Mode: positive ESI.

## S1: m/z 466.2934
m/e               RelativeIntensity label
86.0971           20                C5H12N+
104.1075          82                C5H14NO+
125.0002          8                 C2H6O4P+
184.0735          100               C5H15NO4P+
283.2279          4                 C17H31O3+
448.2820          8
466.2925          16                C22H45NO7P+ (precursor)
Level 3: LPC 14:1 | C22H44NO7P | [M+H]+. Double-bond position and branching are not determined. Elutes at 4.8 min.

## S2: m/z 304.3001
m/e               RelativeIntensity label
91.0548           52                C7H7+
208.8828          1
212.2373          27                C14H30N+ loss of C7H8
226.8927          1
304.2998          100               C21H38N+ (precursor)
The ion is C21H38N+. Confidence 1.00. Elutes at 4.9 min.

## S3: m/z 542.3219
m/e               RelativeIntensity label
86.0970           17                C5H12N+
95.0864           3
104.1074          100               C5H14NO+
146.9817          20                C2H5NaO4P+
337.2742          5                 C21H37O3+
439.2207          2
483.2483          58
542.3215          16                C26H50NNaO7P+ (precursor)
Ion C26H50NNaO7P+, likely [M+Na]+ of C26H50NO7P; structure open. Confidence 0.99. Elutes at 5.5 min.

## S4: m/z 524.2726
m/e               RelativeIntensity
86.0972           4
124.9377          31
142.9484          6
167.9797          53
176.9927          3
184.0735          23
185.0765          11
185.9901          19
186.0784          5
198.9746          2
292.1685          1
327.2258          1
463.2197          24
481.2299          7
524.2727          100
Unassigned. Elutes at 5.8 min.

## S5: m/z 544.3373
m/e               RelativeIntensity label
81.0706           7                 C6H9+
83.0861           5                 C6H11+
86.0970           29                C5H12N+
93.0705           3
95.0861           8                 C7H11+
97.1016           4                 C7H13+
104.1076          3
107.0858          3
109.1016          5                 C8H13+
111.1173          2
121.1014          4                 C9H13+
135.1173          3
146.9818          100               C2H5NaO4P+
339.2894          39                C19H40NaO3+
361.2709          3
485.2638          53
544.3377          22                C26H52NNaO7P+ (precursor)
The ion is C26H52NNaO7P+. Confidence 0.99. Elutes at 5.8 min.

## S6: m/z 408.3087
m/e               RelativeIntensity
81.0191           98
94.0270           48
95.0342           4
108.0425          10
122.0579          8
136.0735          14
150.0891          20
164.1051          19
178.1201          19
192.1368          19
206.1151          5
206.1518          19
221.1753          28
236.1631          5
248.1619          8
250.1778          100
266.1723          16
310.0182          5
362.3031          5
No confident match or formula. Elutes at 9.1 min.

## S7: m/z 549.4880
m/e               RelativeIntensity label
79.0550           15                C6H7+
81.0705           100               C6H9+
83.0861           16                C6H11+
85.0655           30                C5H9O+
90.9163           4
93.0703           21                C7H9+
95.0860           93                C7H11+
97.1016           15                C7H13+
99.0809           15                C6H11O+
107.0860          18                C8H11+
109.1015          60                C8H13+
113.0962          6                 C7H13O+
121.1013          41                C9H13+
123.1173          27                C9H15+
133.1016          9                 C10H13+
135.1169          47                C10H15+
137.1326          10                C10H17+
147.1171          4                 C11H15+
149.1326          30                C11H17+
163.1486          12                C12H19+
175.1490          5                 C13H19+
177.1641          10                C13H21+
190.9279          5
191.1797          8                 C14H23+
205.1952          20                C15H25+
223.2056          7                 C15H27O+
241.2169          15                C15H29O2+
291.2679          14
307.2634          9                 C20H35O2+
309.2786          7
479.1728          6
Ion formula probably C35H65O4+. Confidence 0.66. Elutes at 10.5 min.

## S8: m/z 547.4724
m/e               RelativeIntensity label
79.0550           8                 C6H7+
81.0705           20                C6H9+
83.0499           2
83.0862           6                 C6H11+
85.0655           18                C5H9O+
91.0548           3
93.0704           15                C7H9+
95.0861           22                C7H11+
97.0655           3
97.1018           2
105.0703          3
107.0861          11                C8H11+
109.1016          12                C8H13+
111.0809          24                C7H11O+
119.0858          3
121.1015          25                C9H13+
123.1171          5                 C9H15+
133.1012          6                 C10H13+
135.1170          21                C10H15+
145.1010          2
147.1173          4
149.1327          9                 C11H17+
161.1326          2
163.1486          2
175.1480          6                 C13H19+
189.1638          4
289.2526          8
307.2634          100               C20H35O2+
The ion is C35H63O4+. Confidence 0.97. Elutes at 10.6 min.

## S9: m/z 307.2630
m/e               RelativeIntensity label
79.0548           20                C6H7+
81.0705           63                C6H9+
83.0496           10                C5H7O+
83.0861           22                C6H11+
85.0654           42                C5H9O+
90.9772           5
91.0546           8                 C7H7+
93.0704           43                C7H9+
95.0860           62                C7H11+
97.0653           10                C6H9O+
97.1015           9                 C7H13+
99.0811           4                 C6H11O+
105.0704          9                 C8H9+
107.0859          35                C8H11+
109.1017          35                C8H13+
111.0808          69                C7H11O+
119.0858          8                 C9H11+
121.1015          61                C9H13+
123.1171          14                C9H15+
125.0965          8                 C8H13O+
131.0854          5                 C10H11+
133.1014          12                C10H13+
135.1169          48                C10H15+
137.1324          4                 C10H17+
139.1118          4                 C9H15O+
145.1010          4                 C11H13+
147.1169          11                C11H15+
149.1327          17                C11H17+
159.1168          4                 C12H15+
161.1328          7                 C12H17+
163.1479          7                 C12H19+
175.1483          5                 C13H19+
189.1636          7                 C14H21+
215.1800          5
289.2528          9                 C20H33O+ loss of H2O
307.2632          100               C20H35O2+ (precursor)
The ion is C20H35O2+. Confidence 1.00. Co-elutes with S8, which gives this ion as a fragment: possibly formed in the source. Elutes at 10.6 min.

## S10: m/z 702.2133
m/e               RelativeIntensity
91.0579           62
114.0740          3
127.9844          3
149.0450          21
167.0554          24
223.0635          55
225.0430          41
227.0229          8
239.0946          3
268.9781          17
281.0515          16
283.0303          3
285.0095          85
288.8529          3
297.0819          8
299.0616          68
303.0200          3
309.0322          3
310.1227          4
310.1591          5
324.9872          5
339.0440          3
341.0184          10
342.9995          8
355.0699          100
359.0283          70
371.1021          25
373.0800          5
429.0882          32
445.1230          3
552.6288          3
No confident match or formula. Elutes at 10.8 min.

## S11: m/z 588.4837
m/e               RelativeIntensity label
83.0866           2
95.0862           4
97.1016           4                 C7H13+
99.0810           61                C6H11O+
109.1016          3
117.0913          5                 C6H13O2+
149.1325          3
173.1174          65                C9H17O3+
177.1637          3
234.7469          4
247.2421          4
265.2527          8                 C18H33O+
271.1906          100               C15H27O4+
310.2080          3
339.2906          19                C21H39O3+
388.9726          3
455.3738          32                C27H51O5+
553.4474          22                C33H61O6+ loss of H2O + NH3
The ion is C33H66NO7+. Confidence 0.96. Elutes at 11.2 min.

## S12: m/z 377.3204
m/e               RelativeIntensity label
81.0705           3                 C6H9+
83.0860           4                 C6H11+
84.9653           2
90.9772           3
93.0704           4                 C7H9+
95.0862           5                 C7H11+
107.0861          5                 C8H11+
109.1019          2                 C8H13+
135.1168          4                 C10H15+
142.0778          2
147.1166          3                 C11H15+
149.1331          8                 C11H17+
157.1013          53                C12H13+
159.1168          43                C12H15+
171.1170          12                C13H15+
185.1340          4                 C14H17+
197.1326          3                 C15H17+
211.1483          3                 C16H19+
249.1810          2
251.1804          2                 C19H23+
253.1942          5
310.2376          3
377.3207          100               C28H41+ (precursor)
The ion is C28H41+. Confidence 0.99. Elutes at 12.1 min.
Ranked candidates for C28H44O2 [M+H-2H2O]+: CC1=C(C=CC2=CCCC3(C)C2CCC3C(C)C=CC(C)C(C)C)CC(O)CC1O 6%; CC(C)C(C)C=CC(C)C1CCC2C3=C(CCC21C)C1(C)CCC(O)CC1(O)C=C3 (in silico) 5%; something else 89%

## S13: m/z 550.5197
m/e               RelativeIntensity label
79.0548           5                 C6H7+
81.0705           14                C6H9+
83.0862           4
85.0654           12                C5H9O+
93.0705           11                C7H9+
95.0860           16                C7H11+
97.0655           3
97.1016           2
107.0860          7                 C8H11+
109.1014          9                 C8H13+
111.0809          15                C7H11O+
119.0858          3
121.1014          20                C9H13+
123.1171          3
133.1015          4                 C10H13+
135.1170          14                C10H15+
147.1174          2
149.1330          7                 C11H17+
163.1482          3
175.1484          4                 C13H19+
189.1645          2
289.2521          7
307.2633          100               C20H35O2+
Ion formula probably C35H68NO3+. Confidence 0.54. Elutes at 12.8 min.

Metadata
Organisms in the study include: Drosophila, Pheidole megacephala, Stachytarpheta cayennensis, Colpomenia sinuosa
MS platform: Q Exactive
Extract: methanol-water (4:1)
Method: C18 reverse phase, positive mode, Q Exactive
Latitude and longitude as deposited: 21.62 N, 158.02 W
Material: insect
Study: Waimea Supertransect Metabolomics samples
